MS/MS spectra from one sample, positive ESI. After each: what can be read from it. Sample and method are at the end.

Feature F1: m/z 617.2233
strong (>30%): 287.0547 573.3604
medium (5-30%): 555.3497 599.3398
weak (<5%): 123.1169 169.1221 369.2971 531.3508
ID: Likely formula C31H36O13 ([M+H]+, ion C31H37O13+). Likely class: Flavonoids. (p = 0.91). Elutes at 5.8 min.
Annotated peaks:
- 287.0547 C15H11O6+

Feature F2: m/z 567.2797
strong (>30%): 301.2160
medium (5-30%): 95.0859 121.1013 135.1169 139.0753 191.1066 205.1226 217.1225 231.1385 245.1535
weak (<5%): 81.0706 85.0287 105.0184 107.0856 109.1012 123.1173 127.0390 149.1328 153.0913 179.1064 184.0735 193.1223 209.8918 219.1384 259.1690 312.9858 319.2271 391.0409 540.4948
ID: Level 3: C29H42O11 | [M+H]+ | C=C1CCC2C(C)(COC3OC(COC(=O)CC(=O)O)C(O)C(O)C3O)CCCC2(C)C1CCC1=CCOC1=O or isomer. Belongs to Lipids and lipid-like molecules / Prenol lipids. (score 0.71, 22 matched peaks). Elutes at 6.2 min.
Annotated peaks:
- 81.0706 C6H9+
- 85.0287 C4H5O2+
- 95.0859 C7H11+
- 107.0856 C8H11+
- 109.1012 C8H13+
- 121.1013 C9H13+
- 123.1173 C9H15+
- 127.0390 C6H7O3+
- 135.1169 C10H15+
- 139.0753 C8H11O2+
- 149.1328 C11H17+
- 153.0913 C9H13O2+
- 179.1064 C11H15O2+
- 191.1066 C12H15O2+
- 193.1223 C12H17O2+
- 205.1226 C13H17O2+
- 217.1225 C14H17O2+
- 219.1384 C14H19O2+
- 231.1385 C15H19O2+
- 245.1535 C16H21O2+
- 301.2160 C20H29O2+
- 319.2271 C20H31O3+

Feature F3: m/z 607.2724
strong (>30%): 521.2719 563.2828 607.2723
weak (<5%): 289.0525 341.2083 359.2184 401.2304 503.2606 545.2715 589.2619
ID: Likely formula C29H44O12 ([M+Na]+, ion C29H44NaO12+). (p = 0.96). Elutes at 6.1 min.
Annotated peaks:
- 341.2083 C20H30NaO3+
- 359.2184 C20H32NaO4+
- 521.2719 C26H42NaO9+
- 545.2715 C28H42NaO9+
- 563.2828 C28H44NaO10+
- 589.2619 C29H42NaO11+
- 607.2723 precursor

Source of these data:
Source: Vitex agnus-castus
Acquired on: Orbitrap Fusion
Study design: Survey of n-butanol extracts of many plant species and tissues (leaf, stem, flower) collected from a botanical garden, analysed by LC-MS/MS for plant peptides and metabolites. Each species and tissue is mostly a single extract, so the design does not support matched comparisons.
Material: leaf
Setting: botanical garden, adult live plants
Dataset: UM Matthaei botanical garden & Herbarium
